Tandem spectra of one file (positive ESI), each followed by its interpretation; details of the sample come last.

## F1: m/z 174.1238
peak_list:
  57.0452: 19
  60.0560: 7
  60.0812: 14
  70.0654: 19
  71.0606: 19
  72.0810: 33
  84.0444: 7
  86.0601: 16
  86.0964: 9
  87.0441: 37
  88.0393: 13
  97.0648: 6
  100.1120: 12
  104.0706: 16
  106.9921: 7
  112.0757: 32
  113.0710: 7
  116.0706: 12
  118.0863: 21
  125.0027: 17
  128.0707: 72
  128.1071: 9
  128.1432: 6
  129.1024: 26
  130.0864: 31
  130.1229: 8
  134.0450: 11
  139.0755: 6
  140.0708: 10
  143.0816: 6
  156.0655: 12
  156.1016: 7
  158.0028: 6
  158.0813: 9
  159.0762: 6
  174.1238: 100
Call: Peaks explained: 128.0707 C6H10NO2+, 87.0441 C4H7O2+, 72.0810 C4H10N+. C7H16N3O2+; most likely C7H15N3O2 as [M+H]+. No structure assigned. Estimated probability 0.92. Retention time: 0.4 min.

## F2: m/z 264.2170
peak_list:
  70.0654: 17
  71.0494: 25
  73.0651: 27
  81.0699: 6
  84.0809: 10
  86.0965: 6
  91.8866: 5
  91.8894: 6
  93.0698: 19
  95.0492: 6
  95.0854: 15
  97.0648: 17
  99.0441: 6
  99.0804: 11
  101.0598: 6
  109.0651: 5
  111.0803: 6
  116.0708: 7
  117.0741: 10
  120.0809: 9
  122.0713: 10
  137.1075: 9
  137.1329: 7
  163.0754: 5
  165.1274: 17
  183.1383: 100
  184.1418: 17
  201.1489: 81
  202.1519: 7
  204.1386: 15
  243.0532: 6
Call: Assigned ions: 201.1489 C11H21O3+, 183.1383 C11H19O2+, 73.0651 C4H9O+, 71.0494 C4H7O+. The ion is C13H30NO4+. Estimated probability 0.91. Retention time: 2.3 min.

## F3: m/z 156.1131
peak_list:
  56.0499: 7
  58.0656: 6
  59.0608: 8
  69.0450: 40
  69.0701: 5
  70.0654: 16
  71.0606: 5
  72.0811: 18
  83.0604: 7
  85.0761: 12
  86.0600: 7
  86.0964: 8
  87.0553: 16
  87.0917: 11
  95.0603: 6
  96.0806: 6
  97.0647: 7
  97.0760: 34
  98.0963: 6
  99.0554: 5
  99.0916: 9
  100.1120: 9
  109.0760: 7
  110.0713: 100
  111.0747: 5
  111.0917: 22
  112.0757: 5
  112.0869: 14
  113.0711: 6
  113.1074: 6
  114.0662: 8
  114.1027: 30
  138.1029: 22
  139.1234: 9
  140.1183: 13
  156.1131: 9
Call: Peaks explained: 138.1029 C7H12N3+, 114.1027 C5H12N3+, 111.0917 C6H11N2+, 110.0713 C5H8N3+, 97.0760 C5H9N2+, 69.0450 C3H5N2+. C7H14N3O+; most likely C7H13N3O as [M+H]+. No structure assigned. Estimated probability 0.84. Retention time: 7.8 min.

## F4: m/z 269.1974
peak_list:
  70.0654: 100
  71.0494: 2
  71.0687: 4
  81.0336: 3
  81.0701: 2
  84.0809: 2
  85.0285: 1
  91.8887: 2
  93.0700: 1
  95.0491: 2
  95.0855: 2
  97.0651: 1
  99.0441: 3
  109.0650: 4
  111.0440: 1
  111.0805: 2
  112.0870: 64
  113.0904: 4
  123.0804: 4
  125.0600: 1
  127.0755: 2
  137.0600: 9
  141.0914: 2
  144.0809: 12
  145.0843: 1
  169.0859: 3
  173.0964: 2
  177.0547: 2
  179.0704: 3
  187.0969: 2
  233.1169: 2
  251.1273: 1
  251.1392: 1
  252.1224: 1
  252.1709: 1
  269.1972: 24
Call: Fragments: 144.0809 C10H10N+, 137.0600 C8H9O2+, 112.0870 C5H10N3+, 70.0654 C4H8N+. Ion formula probably C13H25N4O2+. Estimated probability 0.71. Retention time: 2.5 min.

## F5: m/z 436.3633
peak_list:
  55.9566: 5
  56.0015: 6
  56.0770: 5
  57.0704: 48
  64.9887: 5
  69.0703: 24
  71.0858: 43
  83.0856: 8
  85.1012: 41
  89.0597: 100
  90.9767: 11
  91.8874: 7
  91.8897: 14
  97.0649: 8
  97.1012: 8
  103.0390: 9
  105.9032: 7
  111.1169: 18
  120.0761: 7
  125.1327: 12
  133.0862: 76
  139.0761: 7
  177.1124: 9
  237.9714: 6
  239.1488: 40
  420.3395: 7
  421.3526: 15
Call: C23H50NO6+; most likely C23H46O6 as [M+NH4]+. No structure assigned. Likely class: Organooxygen compounds. Estimated probability 0.93. Retention time: 5.9 min.
Ranked candidates for C23H46O6 [M+NH4]+: CCCCCCCCCCCC1COCCOCCOCCOCCOCCO1 (in silico) (7%) | CCCCCCCCCCCC=COCCOCCOCCOCCOCCO (in silico) (5%) | other (88%)

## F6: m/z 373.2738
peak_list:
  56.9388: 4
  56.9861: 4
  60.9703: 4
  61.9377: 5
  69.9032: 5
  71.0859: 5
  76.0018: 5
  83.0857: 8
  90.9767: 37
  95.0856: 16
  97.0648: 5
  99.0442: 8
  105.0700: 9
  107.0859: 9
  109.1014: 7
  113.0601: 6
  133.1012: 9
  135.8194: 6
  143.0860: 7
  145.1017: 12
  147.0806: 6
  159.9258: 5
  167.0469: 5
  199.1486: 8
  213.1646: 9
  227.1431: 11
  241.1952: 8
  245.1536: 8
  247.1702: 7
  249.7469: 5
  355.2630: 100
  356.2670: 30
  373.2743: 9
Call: [M+H-2H2O]+ of C24H40O5: cholic acid, CC(CCC(=O)O)C1CCC2C3C(O)CC4CC(O)CCC4(C)C3CC(O)C12C, or an isomer much like it. Likely class: Steroids and steroid derivatives. Estimated probability 0.93. Retention time: 4.3 min.
Ranked candidates for C24H40O5 [M+H-2H2O]+: cholic acid, CC(CCC(=O)O)C1CCC2C3C(O)CC4CC(O)CCC4(C)C3CC(O)C12C (46%) | 3alpha,12alpha,15alpha-Trihydroxy-5beta-cholan-24-oic Acid, CC(CCC(=O)O)C1CC(O)C2C3CCC4CC(O)CCC4(C)C3CC(O)C12C (4%) | avicholic acid, CC(CCC(=O)O)C1C(O)CC2C3C(O)CC4CC(O)CCC4(C)C3CCC21C (3%) | other (47%)

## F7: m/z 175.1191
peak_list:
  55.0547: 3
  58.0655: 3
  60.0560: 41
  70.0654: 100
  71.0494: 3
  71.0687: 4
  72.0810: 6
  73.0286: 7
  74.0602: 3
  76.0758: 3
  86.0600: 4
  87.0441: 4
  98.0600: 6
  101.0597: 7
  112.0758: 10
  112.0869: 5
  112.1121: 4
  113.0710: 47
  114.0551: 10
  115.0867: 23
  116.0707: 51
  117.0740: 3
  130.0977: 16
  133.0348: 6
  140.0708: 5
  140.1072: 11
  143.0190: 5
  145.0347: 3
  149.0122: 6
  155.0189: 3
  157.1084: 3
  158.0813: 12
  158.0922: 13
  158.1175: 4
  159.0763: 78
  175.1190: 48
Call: Peaks explained: 158.0922 C6H12N3O2+, 130.0977 C5H12N3O+, 116.0707 C5H10NO2+, 115.0867 C5H11N2O+, 113.0710 C5H9N2O+, 70.0654 C4H8N+. The ion is C6H15N4O2+. Likely class: Carboxylic acids and derivatives. Estimated probability 1.00. Retention time: 0.2 min.

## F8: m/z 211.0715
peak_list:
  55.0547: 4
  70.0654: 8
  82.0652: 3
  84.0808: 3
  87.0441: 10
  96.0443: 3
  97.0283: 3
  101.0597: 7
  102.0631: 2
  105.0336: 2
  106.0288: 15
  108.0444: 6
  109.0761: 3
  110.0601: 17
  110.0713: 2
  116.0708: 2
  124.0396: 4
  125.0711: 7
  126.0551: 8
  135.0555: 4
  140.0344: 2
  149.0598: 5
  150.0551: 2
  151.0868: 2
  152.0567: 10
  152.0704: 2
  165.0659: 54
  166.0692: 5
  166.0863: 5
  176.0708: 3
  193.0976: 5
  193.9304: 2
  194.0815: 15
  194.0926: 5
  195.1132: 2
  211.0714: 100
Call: C9H11N2O4+; most likely C9H10N2O4 as [M+H]+. No structure assigned. Estimated probability 0.94. Retention time: 0.3 min.
Ranked candidates for C9H10N2O4 [M+H]+: 2-hydroxy-3-(pyridine-3-carbonylamino)propanoic acid, O=C(NCC(O)C(=O)O)c1cccnc1 (9%) | 3-hydroxy-2-(pyridin-3-ylformamido)propanoic acid, O=C(NC(CO)C(=O)O)c1cccnc1 (5%) | other (86%)

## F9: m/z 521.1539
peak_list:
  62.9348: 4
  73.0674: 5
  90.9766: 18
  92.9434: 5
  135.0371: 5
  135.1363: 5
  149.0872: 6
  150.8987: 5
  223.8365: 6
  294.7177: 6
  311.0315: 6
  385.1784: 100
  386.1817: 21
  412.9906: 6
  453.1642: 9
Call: No annotation. Retention time: 6.4 min.

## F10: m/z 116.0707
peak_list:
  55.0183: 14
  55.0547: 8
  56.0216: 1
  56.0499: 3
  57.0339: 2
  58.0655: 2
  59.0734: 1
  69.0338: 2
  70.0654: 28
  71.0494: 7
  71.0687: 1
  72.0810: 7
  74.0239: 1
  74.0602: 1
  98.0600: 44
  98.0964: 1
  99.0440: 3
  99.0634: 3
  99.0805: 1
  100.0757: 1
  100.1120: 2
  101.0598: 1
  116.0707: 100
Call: Fragments: 98.0600 C5H8NO+, 70.0654 C4H8N+, 55.0547 C4H7+, 55.0183 C3H3O+. The ion is C5H10NO2+. Estimated probability 1.00. Retention time: 0.3 min.

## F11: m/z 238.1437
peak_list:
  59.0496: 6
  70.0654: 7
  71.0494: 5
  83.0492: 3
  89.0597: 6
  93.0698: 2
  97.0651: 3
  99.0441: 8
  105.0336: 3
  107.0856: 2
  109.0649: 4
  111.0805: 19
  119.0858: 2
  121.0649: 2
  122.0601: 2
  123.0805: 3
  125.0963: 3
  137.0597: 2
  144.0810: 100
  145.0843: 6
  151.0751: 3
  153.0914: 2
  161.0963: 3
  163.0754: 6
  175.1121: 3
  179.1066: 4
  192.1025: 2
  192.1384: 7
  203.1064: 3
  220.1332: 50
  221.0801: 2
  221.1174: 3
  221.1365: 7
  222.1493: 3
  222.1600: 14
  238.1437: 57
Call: Fragments: 220.1332 C13H18NO2+, 144.0810 C10H10N+, 111.0805 C7H11O+. The ion is C13H20NO3+. Estimated probability 0.98. Retention time: 2.5 min.

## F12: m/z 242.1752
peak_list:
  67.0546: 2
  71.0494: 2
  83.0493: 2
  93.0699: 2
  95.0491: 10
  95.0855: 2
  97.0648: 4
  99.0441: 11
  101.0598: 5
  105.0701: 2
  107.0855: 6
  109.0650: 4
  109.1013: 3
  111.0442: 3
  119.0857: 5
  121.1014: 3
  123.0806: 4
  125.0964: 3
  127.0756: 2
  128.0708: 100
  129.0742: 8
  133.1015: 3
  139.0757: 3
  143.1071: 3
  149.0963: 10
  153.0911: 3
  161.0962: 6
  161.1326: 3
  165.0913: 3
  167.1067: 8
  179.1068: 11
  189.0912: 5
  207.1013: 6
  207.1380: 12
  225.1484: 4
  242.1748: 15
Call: Fragment formulas: 207.1380 C13H19O2+, 179.1068 C11H15O2+, 128.0708 C6H10NO2+. The ion is C13H24NO3+. Estimated probability 0.93. Retention time: 2.6 min.

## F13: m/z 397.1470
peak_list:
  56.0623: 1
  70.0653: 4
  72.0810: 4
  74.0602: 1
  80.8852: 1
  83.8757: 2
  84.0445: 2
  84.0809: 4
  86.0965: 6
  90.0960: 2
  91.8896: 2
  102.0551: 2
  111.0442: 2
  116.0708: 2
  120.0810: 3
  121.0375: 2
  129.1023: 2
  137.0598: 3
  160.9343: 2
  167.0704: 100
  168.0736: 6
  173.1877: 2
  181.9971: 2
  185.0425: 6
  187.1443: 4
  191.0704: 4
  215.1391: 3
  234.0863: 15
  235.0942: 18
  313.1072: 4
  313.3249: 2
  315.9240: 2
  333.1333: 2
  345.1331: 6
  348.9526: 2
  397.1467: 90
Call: C17H26NaO9+; most likely C17H26O9 as [M+Na]+. No structure assigned. Estimated probability 0.95. Retention time: 2.2 min.
Ranked candidates for C17H26O9 [M+Na]+: Dihydrosyringin, COc1cc(CCCO)cc(OC)c1OC1OC(CO)C(O)C(O)C1O (43%) | other (57%)
